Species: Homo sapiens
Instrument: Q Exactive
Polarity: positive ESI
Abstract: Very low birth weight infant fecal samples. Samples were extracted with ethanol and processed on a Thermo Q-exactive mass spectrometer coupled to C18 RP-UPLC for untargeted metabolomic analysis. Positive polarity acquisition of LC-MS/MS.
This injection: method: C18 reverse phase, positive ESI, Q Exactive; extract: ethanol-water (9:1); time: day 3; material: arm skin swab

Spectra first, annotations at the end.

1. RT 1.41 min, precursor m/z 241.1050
59.0496=79 C3H7O+
71.0495=79 C4H7O+
73.0288=87 C3H5O2+
81.0701=93 C6H9+
87.0441=91 C4H7O2+
89.0598=164 C4H9O2+
95.0493=153 C6H7O+
95.0856=52 C7H11+
97.0284=51 C5H5O2+
97.0649=48 C6H9O+
99.0443=220 C5H7O2+
105.0338=48 C7H5O+
106.0370=103
107.0856=89 C8H11+
123.0806=124 C8H11O+
133.0856=53 C6H13O3+
135.0807=51 C9H11O+
163.0755=96 C10H11O2+ (H7NaO3 lost)
164.0789=138
167.0701=101 C9H11O3+ (CH7NaO2 lost)
175.0967=49 C8H15O4+ (C2H3NaO lost)
181.0498=87
181.0857=147 C10H13O3+ (H5NaO2 lost)
183.1008=53 C10H15O3+ (H3NaO2 lost)
205.0862=83
223.0951=137 C10H16NaO4+ (H2O lost)
223.1333=125
241.1050=999 precursor
2. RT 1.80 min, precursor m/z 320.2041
85.0647=89 C5H9O+
93.0696=175 C7H9+
95.0490=208 C6H7O+
95.0853=224 C7H11+
97.0647=175 C6H9O+
99.0440=542 C5H7O2+
101.0594=215 C5H9O2+
109.0644=172 C7H9O+
111.0800=91 C7H11O+
121.1008=105 C9H13+
123.0799=240 C8H11O+
125.0962=167 C8H13O+
149.0956=177 C10H13O+
151.0386=235 C8H7O3+
153.0909=103 C9H13O2+
167.1064=255 C10H15O2+
177.0542=201
181.0491=196
189.1273=94 C13H17O+
207.1373=106 C13H19O2+
209.1171=567 C12H17O3+
231.1372=106 C15H19O2+ (H11NO4 lost)
239.1276=198 C13H19O4+ (C2H11NO2 lost)
249.1485=611 C15H21O3+ (H9NO3 lost)
266.1454=321
267.1588=999 C15H23O4+ (2 H2O + NH3 lost)
268.1621=91
273.0270=286
3. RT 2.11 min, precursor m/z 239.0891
59.0496=123 C3H7O+
81.0700=42 C6H9+
87.0442=39 C4H7O2+
89.0598=78 C4H9O2+
95.0492=90 C6H7O+
99.0441=95 C5H7O2+
105.0335=190 C7H5O+
107.0855=60 C8H11+
109.0649=96 C7H9O+
123.0439=41 C7H7O2+
123.0804=64 C8H11O+
125.0961=45 C8H13O+
135.0802=38 C9H11O+
137.0964=38 C9H13O+
140.0468=86 C7H8O3+•
153.0910=207 C9H13O2+ (CH3NaO3 lost)
155.0701=64 C8H11O3+ (C2H5NaO2 lost)
163.0754=203 C10H11O2+ (H5NaO3 lost)
175.1115=45
179.1069=65
181.0861=75 C10H13O3+ (H3NaO2 lost)
199.0617=41
203.1066=44
215.0590=147
221.1174=88
221.1524=39
233.0698=56
239.0891=999 precursor
4. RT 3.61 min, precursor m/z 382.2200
59.0496=413 C3H7O+
67.0546=261 C5H7+
69.0703=262 C5H9+
71.0493=220 C4H7O+
81.0700=460 C6H9+
91.0543=315 C7H7+
93.0699=278 C7H9+
95.0855=327 C7H11+
99.0442=315 C5H7O2+
99.0804=275 C6H11O+
105.0334=330 C7H5O+
105.0699=230 C8H9+
107.0856=279 C8H11+
109.1013=431 C8H13+
119.0858=233 C9H11+
127.1118=292 C8H15O+
129.0698=249 C10H9+
135.0438=245 C8H7O2+
149.0598=584 C9H9O2+
159.1160=254 C12H15+
163.0753=873 C10H11O2+
183.1168=319 C14H15+
247.1325=999 C15H19O3+
265.1431=960 C15H21O4+
266.1465=246
305.1741=846 C18H25O4+ (C2H7NO2 lost)
306.1771=298
382.2197=278 precursor
5. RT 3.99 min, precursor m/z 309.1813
57.0704=48 C4H9+
71.0858=64 C5H11+
81.0702=28
89.0599=21
95.0855=26
99.0805=50 C6H11O+
105.0699=20
107.0856=36
122.9842=180 C2H4O4P+
123.0806=22
140.9947=999 C2H6O5P+
141.9979=21
151.0755=34
163.0731=56
164.1070=28
192.1383=162
193.1415=29
197.0573=272 C6H14O5P+
253.1201=31
290.2111=43
291.1921=36
6. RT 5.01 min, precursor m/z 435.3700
57.0340=54 C3H5O+
57.0704=436 C4H9+
59.0497=130 C3H7O+
69.0703=63 C5H9+
71.0858=458 C5H11+
81.0699=22
83.0857=21
85.1013=304 C6H13+
87.0442=594 C4H7O2+
89.0598=999
90.0632=59
95.0856=63 C7H11+
97.1012=55 C7H13+
99.1168=39
107.0702=41 C4H11O3+
117.0908=44 C6H13O2+
131.0704=111 C6H11O3+
133.0860=476
151.0968=81 C6H15O4+
177.1123=63
195.1226=94 C8H19O5+
219.1227=23
239.1489=148 C10H23O6+
391.3427=56 C22H47O5+ (C2H4O lost)
7. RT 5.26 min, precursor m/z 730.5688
57.0340=33
57.0704=297 C4H9+
59.0497=393 C3H7O+
69.0703=30
71.0859=306 C5H11+
73.0287=158 C3H5O2+
73.0651=53 C4H9O+
83.0856=31
85.1011=230 C6H13+
87.0442=328 C4H7O2+
89.0598=999 C4H9O2+
90.0632=27
95.0857=51 C7H11+
99.0803=35
101.0708=32
111.1171=27
115.0755=45 C6H11O2+
117.0912=190 C6H13O2+
133.0860=559 C6H13O3+
134.0891=39
146.0081=36
175.1324=55 C9H19O3+
177.1126=131 C8H17O4+
241.2783=28
299.2928=29
351.7204=31
384.4576=30
447.3431=53
8. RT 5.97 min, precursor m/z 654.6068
57.0704=78 C4H9+
59.0496=76 C3H7O+
60.0449=999 C2H6NO+
67.0548=80 C5H7+
79.0545=51 C6H7+
81.0701=320 C6H9+
83.0856=71 C6H11+
91.0544=61 C7H7+
93.0700=95 C7H9+
95.0857=238 C7H11+
97.1014=66 C7H13+
107.0863=51 C8H11+
109.1011=73 C8H13+
119.0852=167 C9H11+
121.1012=77 C9H13+
133.0859=68
133.1005=53 C10H13+
147.1170=55 C11H15+
245.2260=182 C18H29+
262.2526=611 C18H32N+
263.2340=55
280.2632=480 C18H34NO+
282.2793=217 C18H36NO+
298.2737=199 C18H36NO2+
306.2792=62 C20H36NO+
618.5797=68 C40H76NO3+ (2 H2O lost)
636.5887=233 C40H78NO4+ (H2O lost)
637.5960=86
9. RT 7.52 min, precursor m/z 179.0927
56.0136=164 C2H2NO+
56.0498=47 C3H6N+
58.0656=112 C3H8N+
59.0608=70 C2H7N2+
68.0498=48 C4H6N+
83.0603=37
91.0544=53
95.0604=217 C5H7N2+ (C3H4N2O lost)
96.0554=55 C4H6N3+ (C4H5NO lost)
97.0397=156 C4H5N2O+ (C4H6N2 lost)
97.0761=110 C5H9N2+ (C3H2N2O lost)
98.0472=40
110.0711=49 C5H8N3+ (C3H3NO lost)
119.0492=242
120.0560=61 C6H6N3+ (C2H5NO lost)
121.0645=41
121.0761=97 C7H9N2+ (CH2N2O lost)
124.0866=63 C6H10N3+ (C2HNO lost)
136.0863=108 C7H10N3+ (HNCO lost)
137.0822=999 C6H9N4+ (C2H2O lost)
137.1062=93
138.0658=62 C6H8N3O+ (C2H3N lost)
138.1023=298
139.0862=75 C7H11N2O+ (CN2 lost)
139.0975=67
161.1069=67
162.1024=122
179.0930=321 precursor

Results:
1 (241.1050): The ion is C10H18NaO5+. Another ion of the same compound would help confirm this.
2 (320.2041): Likely formula C15H26O6 ([M+NH4]+, ion C15H30NO6+).
3 (239.0891): The ion is C10H16NaO5+. Another ion of the same compound would help confirm this.
4 (382.2200): Likely formula C20H28O6 ([M+NH4]+, ion C20H32NO6+).
5 (309.1813): Likely formula C14H29O5P ([M+H]+, ion C14H30O5P+). Likely class: Organic phosphonic acids and derivatives.
6 (435.3700): The ion is C24H51O6+. Likely class: Organooxygen compounds.
7 (730.5688): Likely formula C37H76O12 ([M+NH4]+, ion C37H80NO12+).
Possible structures for C37H76O12 [M+NH4]+ (probability): 0.30 CCCCCCCCCCCCCCCOCCOCCOCCOCCOCCOCCOCCOCCOCCOCCOCCO; 0.70 not listed
8 (654.6068): Likely formula C40H79NO5 ([M+H]+, ion C40H80NO5+). Likely class: Sphingolipids.
9 (179.0927): Best ion formula, uncertain: C8H11N4O+.
